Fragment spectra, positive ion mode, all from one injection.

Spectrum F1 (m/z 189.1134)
strong (>30%): 107.0609 [C6H7N2+ (loss of C4H6N2)] 148.0870 [C8H10N3+ (loss of C2H3N)] 189.1139 [precursor]
medium (5-30%): 172.0867 [C10H10N3+ (loss of NH3)]
weak (<5%): 107.8852 117.9723 133.1303 149.0714 149.0822 [C7H9N4+ (loss of C3H4)] 149.1073 [C9H13N2+ (loss of CN2)] 163.1473
The ion is C10H13N4+. tR 11.8 min.

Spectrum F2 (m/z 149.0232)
strong (>30%): 149.0233 [precursor]
medium (5-30%): 121.0285 [C7H5O2+ (loss of CO)]
weak (<5%): 65.0394 [C5H5+ (loss of C3O3)] 68.0502 80.9481 85.9989 93.0341 [C6H5O+ (loss of C2O2)] 107.0602 125.0707 130.0286
The ion is C8H5O3+. tR 9.0 min.

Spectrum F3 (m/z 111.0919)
strong (>30%): 111.0919 [precursor]
medium (5-30%): 70.0658 [C4H8N+ (loss of C2H3N)]
weak (<5%): 69.0454 [C3H5N2+ (loss of C3H6)] 83.0609 [C4H7N2+ (loss of C2H4)] 88.0046 93.0452
The ion is C6H11N2+. tR 11.8 min.

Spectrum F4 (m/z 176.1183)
strong (>30%): 176.1186 [precursor]
medium (5-30%): 89.0601 134.0713 [C7H8N3+ (loss of C3H6)] 135.0659 135.0920 [C8H11N2+ (loss of C2H3N)] 136.0997 [C8H12N2+•] 148.0864 [C8H10N3+ (loss of C2H4)]
weak (<5%): 72.0596 135.0553
The ion is C10H14N3+. tR 11.8 min.

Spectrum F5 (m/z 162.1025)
strong (>30%): 162.1023 [precursor]
medium (5-30%): 122.0715 [C6H8N3+ (loss of C3H4)] 122.0841 [C7H10N2+•]
weak (<5%): 121.0764 [C7H9N2+ (loss of C2H3N)] 141.0066
The ion is C9H12N3+. tR 11.7 min.

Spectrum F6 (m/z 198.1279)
strong (>30%): 91.0547 [C7H7+]
medium (5-30%): 83.0861 [C6H11+] 156.1745 181.1008 [C14H13+ (loss of NH3)] 198.1277 [precursor]
weak (<5%): 60.0450 69.0704 92.0580 106.0655
The ion is C14H16N+. Class: Benzene and substituted derivatives. tR 11.8 min.

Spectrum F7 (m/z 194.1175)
strong (>30%): 135.0440 [C8H7O2+ (loss of C3H9N)] 194.1170 [precursor]
medium (5-30%): 51.9099 58.0659 [C3H8N+] 89.0603 136.0479
Likely formula C11H15NO2 ([M+H]+, ion C11H16NO2+). tR 9.3 min.
Possible structures for C11H15NO2 [M+H]+ (probability): 1,3-Benzodioxolylbutanamine, CCC(N)Cc1ccc2c(c1)OCO2 12%; other 88%

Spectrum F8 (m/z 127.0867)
strong (>30%): 59.0611 [C2H7N2+ (loss of C4H4O)] 85.0765 [C4H9N2+ (loss of C2H2O)] 127.0868 [precursor]
medium (5-30%): 57.9355 58.0659 [C3H8N+ (loss of C3H3NO)] 68.0501 [C4H6N+ (loss of C2H5NO)] 69.0342 [C4H5O+ (loss of C2H6N2)] 84.0449 [C4H6NO+ (loss of C2H5N)] 84.0813 [C5H10N+ (loss of HNCO)] 85.0403 [C3H5N2O+ (loss of C3H6)] 85.0477 86.0355 86.0604 [C4H8NO+ (loss of C2H3N)] 86.0969 99.0920 [C5H11N2+ (loss of CO)] 109.0762 [C6H9N2+ (loss of H2O)] 116.9721 118.9673
Likely formula C6H10N2O ([M+H]+, ion C6H11N2O+). tR 11.8 min.
Possible structures for C6H10N2O [M+H]+ (probability): 2,4-dimethyl-4,5-dihydro-1H-pyrimidin-6-one, CC1=NC(C)CC(=O)N1 45%; 2-methyl-1,4,5,6-tetrahydro-1,3-diazepin-7-one, CC1=NCCCC(=O)N1 6%; other 49%

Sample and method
MS platform: Q Exactive
Study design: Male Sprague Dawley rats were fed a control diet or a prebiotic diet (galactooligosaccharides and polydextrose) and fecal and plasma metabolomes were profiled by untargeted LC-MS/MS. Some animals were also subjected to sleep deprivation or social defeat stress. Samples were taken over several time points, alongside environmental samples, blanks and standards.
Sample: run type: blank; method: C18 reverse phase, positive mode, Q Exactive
Title: ONR Primary - Stool and Plasma
Keywords: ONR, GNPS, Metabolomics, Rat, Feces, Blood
